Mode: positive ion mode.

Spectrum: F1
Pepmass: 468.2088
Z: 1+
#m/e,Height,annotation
109.102,0.14,C8H13+
137.096,0.36,C9H13O+
141.019,0.06,C6H5O4+
155.107,0.14,C9H15O2+
165.091,0.36,C10H13O2+
183.102,0.14,C10H15O3+
201.113,0.15,C10H17O4+
239.128,0.70,C13H19O4+
257.139,1.00,C13H21O5+
Result: Ion C19H34NO12+, likely [M+NH4]+ of C19H30O12; structure open. Likely class: Fatty Acyls. RT 4.0 min.

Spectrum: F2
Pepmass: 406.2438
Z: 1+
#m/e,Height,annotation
95.050,0.18,C6H7O+
97.066,0.15,C6H9O+
107.086,0.17,C8H11+
109.065,0.13,C7H9O+
121.102,0.17,C9H13+
133.101,0.72,C10H13+
147.117,0.50,C11H15+
153.091,0.34,C9H13O2+
163.148,0.16,C12H19+
165.128,0.13,C11H17O+
173.133,0.42,C13H17+
191.143,0.91,C13H19O+
209.154,1.00,C13H21O2+
227.164,0.97,C13H23O3+
Result: Ion C19H36NO8+, likely [M+NH4]+ of C19H32O8; structure open. RT 3.7 min.

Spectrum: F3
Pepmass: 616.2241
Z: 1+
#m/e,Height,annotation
85.029,0.03,
123.044,1.00,C7H7O2+
147.044,0.05,C9H7O2+
149.060,0.10,C9H9O2+
153.055,0.05,C8H9O3+
165.055,0.27,C9H9O3+
275.092,0.12,C15H15O5+
315.108,0.03,
Result: Ion C27H38NO15+, likely [M+NH4]+ of C27H34O15; structure open. Likely class: Flavonoids. RT 3.9 min.
Possible structures for C27H34O15 [M+NH4]+ (probability): OCC1OC(Oc2ccc3c(c2)OC(c2ccc(O)c(OC4OC(CO)C(O)C(O)C4O)c2)C(O)C3)C(O)C(O)C1O (in silico) 0.09; OCC1OC(Oc2ccc3c(c2)OC(c2ccc(OC4OC(CO)C(O)C(O)C4O)c(O)c2)C(O)C3)C(O)C(O)C1O (in silico) 0.03; something else 0.88

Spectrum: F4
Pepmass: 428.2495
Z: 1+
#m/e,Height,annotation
85.029,1.00,C4H5O2+
87.045,0.05,C4H7O2+
91.040,0.05,C3H7O3+
97.029,0.64,C5H5O2+
109.029,0.10,C6H5O2+
115.039,0.39,C5H7O3+
127.039,0.46,C6H7O3+
133.050,0.10,C5H9O4+
145.050,0.69,C6H9O4+
163.060,0.17,C6H11O5+
241.070,0.06,
259.083,0.04,
279.180,0.05,C13H27O6+
295.102,0.04,
Result: Ion C18H38NO10+, likely [M+NH4]+ of C18H34O10; structure open. Likely class: Fatty Acyls. RT 4.2 min.

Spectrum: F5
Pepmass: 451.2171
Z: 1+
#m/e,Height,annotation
81.071,0.35,C6H9+
95.086,0.14,C7H11+
105.070,0.19,C8H9+
107.086,0.09,C8H11+
121.102,0.25,C9H13+
123.117,0.73,C9H15+
137.133,0.10,C10H17+
139.112,0.06,C9H15O+
141.018,0.09,C6H5O4+
147.117,0.81,C11H15+
165.128,1.00,C11H17O+
183.138,0.12,C11H19O2+
257.175,0.53,C14H25O4+
313.925,0.06,
Result: Level 4: C20H34O11 | [M+H]+. RT 4.3 min.

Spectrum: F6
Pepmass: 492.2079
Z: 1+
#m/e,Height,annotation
99.045,0.50,C5H7O2+
105.070,0.25,C8H9+
133.065,0.05,C9H9O+
133.101,0.28,C10H13+
161.096,1.00,C11H13O+
163.112,0.21,C11H15O+
175.061,0.03,
179.107,0.50,C11H15O2+
189.091,0.15,C12H13O2+
207.102,0.17,C12H15O3+
281.139,0.04,C15H21O5+
313.979,0.03,
383.134,0.06,C18H23O9+
Result: Ion C21H34NO12+, likely [M+NH4]+ of C21H30O12; structure open. RT 4.4 min.

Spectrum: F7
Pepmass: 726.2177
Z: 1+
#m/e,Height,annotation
147.044,0.92,C9H7O2+
149.060,0.13,C9H9O2+
163.039,1.00,C9H7O3+
165.055,0.46,C9H9O3+
247.061,0.19,C13H11O5+
273.076,0.46,C15H13O5+
311.056,0.11,C17H11O6+
313.945,0.10,
313.978,0.10,
405.097,0.15,C23H17O7+
421.089,0.13,
447.107,0.54,C25H19O8+
557.146,0.27,C31H25O10+
599.153,0.12,
Result: Ion C39H36NO13+, likely [M+NH4]+ of C39H32O13; structure open. Likely class: Flavonoids. RT 5.1 min.

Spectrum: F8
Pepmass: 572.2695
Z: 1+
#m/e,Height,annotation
131.049,0.10,C9H7O+
133.065,0.04,C9H9O+
137.060,1.00,C8H9O2+
151.076,0.14,C9H11O2+
163.076,0.61,C10H11O2+
167.071,0.64,C9H11O3+
175.076,0.08,C11H11O2+
193.086,0.07,C11H13O3+
203.107,0.09,C13H15O2+
213.186,0.05,C13H25O2+
293.117,0.07,C19H17O3+
325.144,0.15,
357.170,0.35,
375.181,0.29,C21H27O6+
Result: Ion C27H42NO12+, likely [M+NH4]+ of C27H38O12; structure open. RT 3.7 min.
Possible structures for C27H38O12 [M+NH4]+ (probability): COc1cc(CC(COC2OC(CO)C(O)C(O)C2O)C(CO)Cc2cc(OC)c(O)c(OC)c2)ccc1O (in silico) 0.11; COc1cc(CC(CO)C(COC2OC(CO)C(O)C(O)C2O)Cc2cc(OC)c(O)c(OC)c2)ccc1O (in silico) 0.06; something else 0.83

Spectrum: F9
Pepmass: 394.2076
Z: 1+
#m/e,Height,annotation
81.071,0.10,C6H9+
107.086,0.05,C8H11+
109.065,0.05,C7H9O+
109.101,0.05,C8H13+
123.117,0.54,C9H15+
127.039,0.05,
133.101,0.11,C10H13+
151.112,0.31,C10H15O+
153.128,0.04,C10H17O+
161.096,0.08,
169.123,0.16,C10H17O2+
179.107,0.33,C11H15O2+
197.118,0.52,C11H17O3+
215.128,1.00,C11H19O4+
Result: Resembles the [M+NH4]+ spectrum of Deoxyloganic acid (Not validated) (CC1CCC2C(C(=O)O)=COC(OC3OC(CO)C(O)C(O)C3O)C12, m/z 378.1759); the precursor differs by +CH4. (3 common, 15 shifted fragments) So [M+NH4]+ of C17H28O9. The scaffold is a hypothesis. RT 4.2 min.

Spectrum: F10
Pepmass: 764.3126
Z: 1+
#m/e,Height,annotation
137.060,0.09,C8H9O2+
153.055,0.07,C8H9O3+
167.071,0.28,C9H11O3+
175.076,0.28,C11H11O2+
193.087,0.17,C11H13O3+
309.112,0.10,C19H17O4+
311.127,0.10,C19H19O4+
319.097,0.17,C20H15O4+
337.108,1.00,C20H17O5+
339.124,0.17,C20H19O5+
341.139,0.08,C20H21O5+
351.122,0.23,C21H19O5+
357.135,0.15,C20H21O6+
369.133,1.00,C21H21O6+
Result: Ion C37H50NO16+, likely [M+NH4]+ of C37H46O16; structure open. RT 4.4 min.

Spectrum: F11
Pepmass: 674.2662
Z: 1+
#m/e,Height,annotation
153.055,1.00,C8H9O3+
161.060,0.08,C10H9O2+
181.086,0.04,C10H13O3+
193.086,0.16,C11H13O3+
333.134,0.34,C18H21O6+
Result: Ion C30H44NO16+, likely [M+NH4]+ of C30H40O16; structure open. Likely class: Flavonoids. RT 4.0 min.

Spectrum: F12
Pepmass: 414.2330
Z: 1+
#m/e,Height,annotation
85.029,1.00,C4H5O2+
87.045,0.10,C4H7O2+
91.039,0.05,C3H7O3+
97.029,0.70,C5H5O2+
109.029,0.12,C6H5O2+
115.039,0.57,C5H7O3+
127.039,0.44,C6H7O3+
133.050,0.17,C5H9O4+
145.050,0.69,C6H9O4+
150.076,0.07,C5H12NO4+
163.060,0.16,C6H11O5+
199.076,0.19,C13H11O2+
241.071,0.06,
295.103,0.05,
Result: Ion C17H36NO10+, likely [M+NH4]+ of C17H32O10; structure open. Likely class: Fatty Acyls. RT 3.9 min.
Possible structures for C17H32O10 [M+NH4]+ (probability): hexyl 6-O-pentopyranosylhexopyranoside, CCCCCCOC1OC(COC2OCC(O)C(O)C2O)C(O)C(O)C1O 0.42; 1-Hexanol arabinosylglucoside, CCCCCCOC1OC(COC2OC(CO)C(O)C2O)C(O)C(O)C1O 0.09; something else 0.49

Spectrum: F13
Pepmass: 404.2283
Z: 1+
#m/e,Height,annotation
85.029,0.10,C4H5O2+
105.070,0.06,C8H9+
109.065,0.05,C7H9O+
119.086,0.04,C9H11+
121.102,0.07,C9H13+
123.117,0.15,C9H15+
137.096,0.12,C9H13O+
147.117,0.12,C11H15+
149.096,0.04,
161.133,0.09,C12H17+
165.128,1.00,C11H17O+
179.144,0.08,C12H19O+
189.128,0.19,C13H17O+
207.139,0.32,C13H19O2+
Result: Ion C19H34NO8+, likely [M+NH4]+ of C19H30O8; structure open. RT 4.1 min.
Possible structures for C19H30O8 [M+NH4]+ (probability): CC(=O)CCC1=C(C)C(=O)C(OC2OC(CO)C(O)C(O)C2O)CC1(C)C 0.07; CC(=O)C=CC12OC1(C)CC(OC1OC(CO)C(O)C(O)C1O)CC2(C)C 0.03; something else 0.90

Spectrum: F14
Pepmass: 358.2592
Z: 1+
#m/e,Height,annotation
84.082,0.04,C5H10N+
85.065,0.03,
101.024,0.12,C4H5O3+
102.092,0.04,C5H12NO+
123.117,0.04,C9H15+
144.065,0.04,C6H10NO3+
145.050,0.06,C6H9O4+
201.113,0.14,C10H17O4+
218.139,0.14,C10H20NO4+
258.170,0.83,C13H24NO4+
358.259,1.00,C19H36NO5+ precursor
Result: Ion C19H36NO5+, likely [M+H]+ of C19H35NO5; structure open. RT 3.9 min.
Possible structures for C19H35NO5 [M+H]+ (probability): CCCCOC(=O)CCC(=O)OCCN1C(C)(C)CC(O)CC1(C)C (in silico) 0.20; CC(C)COC(=O)CCC(=O)OCCN1C(C)(C)CC(O)CC1(C)C (in silico) 0.03; something else 0.77

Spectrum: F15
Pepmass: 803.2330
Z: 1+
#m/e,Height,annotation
123.044,0.17,C7H7O2+
131.049,0.33,C9H7O+
147.044,1.00,C9H7O2+
149.060,0.23,C9H9O2+
163.039,0.35,C9H7O3+
165.055,0.32,C9H9O3+
231.066,0.17,C13H11O4+
257.081,0.79,C15H13O4+
259.060,0.24,C14H11O5+
273.076,0.25,C15H13O5+
285.076,0.37,C16H13O5+
301.071,0.19,C16H13O6+
361.071,0.18,C21H13O6+
405.097,0.19,C23H17O7+
Result: Ion C45H39O14+, likely [M+H]+ of C45H38O14; structure open. RT 5.0 min.
Possible structures for C45H38O14 [M+H]+ (probability): Oc1ccc2c(c1)OC(c1ccc(O)c(O)c1)CC2c1c(O)cc(O)c2c1OC(c1ccc(O)c(O)c1)C(O)C2c1c(O)ccc2c1OC(c1ccc(O)c(O)c1)CC2 0.30; something else 0.70

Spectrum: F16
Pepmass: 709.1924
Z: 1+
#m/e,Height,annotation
119.049,0.11,C8H7O+
147.044,1.00,C9H7O2+
163.039,0.31,C9H7O3+
165.055,0.51,C9H9O3+
273.076,0.39,C15H13O5+
313.922,0.05,
313.970,0.06,
314.002,0.06,
387.086,0.05,C23H15O6+
393.099,0.05,C22H17O7+
405.099,0.08,C23H17O7+
435.107,0.14,C24H19O8+
447.108,0.33,C25H19O8+
557.143,0.07,C38H21O5+
Result: Ion C39H33O13+, likely [M+H]+ of C39H32O13; structure open. Likely class: Flavonoids. RT 5.3 min.
Possible structures for C39H32O13 [M+H]+ (probability): O=C(C=Cc1ccc(O)cc1)OC1C(c2ccc(O)c(O)c2)Oc2cc(O)ccc2C1c1c(O)cc(O)c2c1OC(c1ccc(O)c(O)c1)C(O)C2 (in silico) 0.06; O=C(C=Cc1ccc(O)cc1)OC1C(c2ccc(O)c(O)c2)Oc2cc(O)ccc2C1c1c(O)cc2c(c1O)CC(O)C(c1ccc(O)c(O)c1)O2 (in silico) 0.05; something else 0.89

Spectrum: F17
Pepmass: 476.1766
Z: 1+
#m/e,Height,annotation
81.034,0.05,C5H5O+
85.029,0.57,C4H5O2+
97.029,0.24,C5H5O2+
99.045,0.19,C5H7O2+
103.040,0.60,C4H7O3+
109.029,0.16,C6H5O2+
127.039,1.00,C6H7O3+
145.050,0.50,C6H9O4+
163.060,0.22,C6H11O5+
271.082,0.09,C12H15O7+
313.902,0.04,
313.934,0.03,
Result: Ion C20H30NO12+, likely [M+NH4]+ of C20H26O12; structure open. RT 4.1 min.
Possible structures for C20H26O12 [M+NH4]+ (probability): COC(=O)c1ccccc1OC1OC(COC(=O)CC(C)(O)CC(=O)O)C(O)C(O)C1O (in silico) 0.11; COC(=O)c1ccc(OC2OC(COC(=O)CC(C)(O)CC(=O)O)C(O)C(O)C2O)cc1 (in silico) 0.07; something else 0.82

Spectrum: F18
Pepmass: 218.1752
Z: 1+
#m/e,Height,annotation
79.055,0.04,C6H7+
81.071,0.33,C6H9+
83.086,0.06,C6H11+
91.055,0.07,C7H7+
93.070,0.04,
95.086,0.07,C7H11+
105.071,0.22,C8H9+
107.086,0.08,C8H11+
119.086,0.11,C9H11+
121.102,0.22,C9H13+
123.117,1.00,C9H15+
137.133,0.04,C10H17+
147.117,0.78,C11H15+
165.128,0.36,C11H17O+
Result: Ion formula C11H24NO3+; adduct and structure open. RT 4.6 min.

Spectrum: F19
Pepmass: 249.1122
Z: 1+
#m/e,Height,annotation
129.070,0.06,C10H9+
131.086,0.06,C10H11+
145.065,0.03,C10H9O+
157.065,0.04,C11H9O+
159.081,0.14,C11H11O+
161.097,0.04,C11H13O+
170.074,0.02,C12H10O+•
171.081,0.05,C12H11O+
187.075,0.13,C12H11O2+
189.091,0.07,C12H13O2+
204.078,0.07,C12H12O3+•
221.117,0.04,C13H17O3+
231.102,0.05,C14H15O3+
249.112,1.00,C14H17O4+ precursor
Result: Ion formula C14H17O4+; adduct and structure open. May be an in-source fragment. RT 3.9 min.

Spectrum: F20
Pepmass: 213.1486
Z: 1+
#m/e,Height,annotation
81.070,0.10,C6H9+
87.045,0.06,C4H7O2+
93.070,0.06,C7H9+
95.086,0.06,C7H11+
97.065,0.54,C6H9O+
97.102,0.25,C7H13+
107.086,0.06,C8H11+
109.102,0.11,C8H13+
121.102,0.05,C9H13+
125.097,0.21,C8H13O+
159.117,0.06,C12H15+
177.128,0.07,C12H17O+
195.138,0.33,C12H19O2+
213.149,1.00,C12H21O3+ precursor
Result: Ion formula C12H21O3+; adduct and structure open. RT 4.4 min.

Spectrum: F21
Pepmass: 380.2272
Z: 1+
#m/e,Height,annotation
81.071,0.25,C6H9+
85.029,0.08,C4H5O2+
91.055,0.05,C7H7+
93.071,0.04,
95.086,0.04,
105.070,0.16,C8H9+
107.086,0.06,C8H11+
119.086,0.06,C9H11+
121.101,0.19,C9H13+
123.117,1.00,C9H15+
137.133,0.06,C10H17+
147.117,0.74,C11H15+
165.128,0.69,C11H17O+
183.138,0.13,C11H19O2+
Result: Ion C17H34NO8+, likely [M+NH4]+ of C17H30O8; structure open. Likely class: Fatty Acyls. RT 4.2 min.
Possible structures for C17H30O8 [M+NH4]+ (probability): CC(CCCCCC1CCC(=O)O1)OC1OC(CO)C(O)C(O)C1O (in silico) 0.06; CCC(CCCC1CC1CC(=O)O)OC1OC(CO)C(O)C(O)C1O 0.04; something else 0.90

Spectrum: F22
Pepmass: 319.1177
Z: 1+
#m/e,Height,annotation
137.060,0.24,C8H9O2+
147.044,0.17,C9H7O2+
153.055,1.00,C8H9O3+
179.071,0.11,C10H11O3+
313.904,0.05,
313.935,0.03,
319.118,0.06,C17H19O6+ precursor
Result: Ion C17H19O6+, likely [M+H]+ of C17H18O6; structure open. Likely class: Flavonoids. RT 4.0 min.
Possible structures for C17H18O6 [M+H]+ (probability): Epicatechin 5,3'-dimethyl ether, COc1cc(C2Oc3cc(O)cc(OC)c3CC2O)ccc1O 0.13; Catechin 7,4'-dimethyl ether, COc1cc(O)c2c(c1)OC(c1ccc(OC)c(O)c1)C(O)C2 0.05; something else 0.82

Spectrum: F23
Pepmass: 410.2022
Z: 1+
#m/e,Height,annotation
85.029,0.60,C4H5O2+
97.029,0.16,C5H5O2+
99.045,0.14,C5H7O2+
103.040,0.78,C4H7O3+
109.029,0.12,C6H5O2+
127.039,1.00,C6H7O3+
145.050,0.60,C6H9O4+
163.060,0.43,C6H11O5+
177.091,0.16,C11H13O2+
187.060,0.09,C8H11O5+
195.102,0.16,C11H15O3+
255.123,0.12,
271.082,0.10,
307.103,0.13,C12H19O9+
Result: Ion C17H32NO10+, likely [M+NH4]+ of C17H28O10; structure open. Likely class: Saccharolipids. RT 3.7 min.
Possible structures for C17H28O10 [M+NH4]+ (probability): C=C(C)CCOC1OC(COC(=O)CC(C)(O)CC(=O)O)C(O)C(O)C1O (in silico) 0.17; something else 0.83

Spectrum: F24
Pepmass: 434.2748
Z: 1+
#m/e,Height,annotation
81.071,0.16,C6H9+
85.029,0.16,C4H5O2+
85.065,1.00,C5H9O+
93.070,0.47,C7H9+
95.086,0.16,C7H11+
107.086,0.25,C8H11+
109.102,0.17,C8H13+
119.086,0.15,C9H11+
135.117,0.26,C10H15+
145.101,0.20,C11H13+
149.133,0.23,C11H17+
151.112,0.18,C10H15O+
201.164,0.18,C15H21+
219.175,0.14,C15H23O+
Result: Ion C21H40NO8+, likely [M+NH4]+ of C21H36O8; structure open. RT 4.2 min.

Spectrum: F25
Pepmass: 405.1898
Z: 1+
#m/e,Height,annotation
107.049,0.06,C7H7O+
131.049,0.08,C9H7O+
133.065,0.04,C9H9O+
151.076,0.06,C9H11O2+
161.060,0.09,C10H9O2+
163.076,0.21,C10H11O2+
167.071,1.00,C9H11O3+
181.087,0.07,C10H13O3+
193.086,0.26,C11H13O3+
219.101,0.04,
327.096,0.07,
345.108,0.09,
355.156,0.05,C21H23O5+
373.103,0.09,
Result: Ion formula C22H29O7+; adduct and structure open. RT 4.2 min.

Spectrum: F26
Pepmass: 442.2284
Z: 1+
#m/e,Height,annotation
75.045,0.09,C3H7O2+
85.029,0.03,
93.055,0.15,C3H9O3+
111.117,0.12,C8H15+
131.071,0.61,C6H11O3+
139.112,0.17,C9H15O+
141.018,0.13,C6H5O4+
157.123,0.09,C9H17O2+
231.159,1.00,C12H23O4+
251.076,0.03,
307.103,0.09,
Result: Ion C18H36NO11+, likely [M+NH4]+ of C18H32O11; structure open. Likely class: Fatty Acyls. RT 4.3 min.

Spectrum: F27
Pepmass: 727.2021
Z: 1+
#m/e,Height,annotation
139.039,0.14,C7H7O3+
147.044,1.00,C9H7O2+
163.039,0.60,C9H7O3+
165.055,0.79,C9H9O3+
247.059,0.17,
255.066,0.14,C15H11O4+
267.065,0.17,C16H11O4+
273.076,0.71,C15H13O5+
295.061,0.29,C17H11O5+
301.071,0.26,C16H13O6+
345.098,0.16,C18H17O7+
387.088,0.16,C23H15O6+
447.110,0.28,C25H19O8+
465.119,0.13,C25H21O9+
Result: Ion C39H35O14+, likely [M+H]+ of C39H34O14; structure open. RT 4.3 min.

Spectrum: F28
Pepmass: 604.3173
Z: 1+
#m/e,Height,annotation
85.029,0.48,C4H5O2+
87.045,0.31,C4H7O2+
97.029,0.79,C5H5O2+
115.039,1.00,C5H7O3+
127.039,0.21,C6H7O3+
133.050,0.65,C5H9O4+
145.050,0.35,C6H9O4+
163.061,0.05,C6H11O5+
241.071,0.06,C11H13O6+
259.082,0.07,C11H15O7+
277.093,0.05,C11H17O8+
295.103,0.13,C11H19O9+
313.913,0.05,
313.946,0.05,
Result: Ion C25H50NO15+, likely [M+NH4]+ of C25H46O15; structure open. Likely class: Fatty Acyls. RT 4.3 min.

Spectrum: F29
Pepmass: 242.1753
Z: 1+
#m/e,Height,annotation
93.071,0.09,C7H9+
95.086,0.05,C7H11+
97.066,0.08,C6H9O+
105.070,0.04,C8H9+
107.086,0.87,C8H11+
121.102,0.11,C9H13+
131.086,1.00,C10H11+
137.096,0.09,C9H13O+
147.117,0.19,C11H15+
149.096,0.22,C10H13O+
171.117,0.06,C13H15+
189.128,0.69,C13H17O+
197.118,0.05,C11H17O3+
207.138,0.12,C13H19O2+
Result: Ion formula C13H24NO3+; adduct and structure open. RT 3.8 min.

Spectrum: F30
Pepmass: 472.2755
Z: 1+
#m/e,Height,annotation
85.029,1.00,C4H5O2+
91.040,0.05,C3H7O3+
97.029,0.23,C5H5O2+
99.045,0.05,C5H7O2+
109.029,0.13,C6H5O2+
127.039,0.41,C6H7O3+
145.050,0.70,C6H9O4+
163.060,0.17,C6H11O5+
Result: Ion C20H42NO11+, likely [M+NH4]+ of C20H38O11; structure open. Likely class: Fatty Acyls. RT 4.3 min.
Possible structures for C20H38O11 [M+NH4]+ (probability): CCCCCCCCOC1OC(CO)C(OC2OC(CO)C(O)C(O)C2O)C(O)C1O 0.18; something else 0.82

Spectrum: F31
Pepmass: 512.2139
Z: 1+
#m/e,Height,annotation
153.055,1.00,C8H9O3+
161.060,0.09,C10H9O2+
181.086,0.04,C10H13O3+
193.086,0.18,C11H13O3+
333.134,0.33,C18H21O6+
Result: Ion C24H34NO11+, likely [M+NH4]+ of C24H30O11; structure open. RT 4.4 min.

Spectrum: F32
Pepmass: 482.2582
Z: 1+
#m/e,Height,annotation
85.029,0.21,C4H5O2+
93.070,0.11,C7H9+
95.086,0.06,C7H11+
97.029,0.25,C5H5O2+
107.086,0.13,C8H11+
109.102,0.07,C8H13+
115.039,0.23,C5H7O3+
119.086,0.07,C9H11+
127.039,0.07,C6H7O3+
135.117,0.30,C10H15+
145.050,0.06,C6H9O4+
153.128,1.00,C10H17O+
165.128,0.06,C11H17O+
315.179,0.10,
Result: Ion C21H40NO11+, likely [M+NH4]+ of C21H36O11; structure open. RT 3.7 min.

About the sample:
Organism or sample type: Psychotria insularum
Acquired on: Q Exactive
Preparation in this study: Samples incubated with metal mix (500 uM or 1 mM iron) and analysed by LC-MS/MS on a Q Exactive.
Treatment: metal mix with iron, 500 uM
Material: leaf extract
Dose: 500 uM
Dataset: 10142020 Fe binding compounds
Tags: psychotria insularum, leaf extract, iron-binding, flavonol glycosides
Accession: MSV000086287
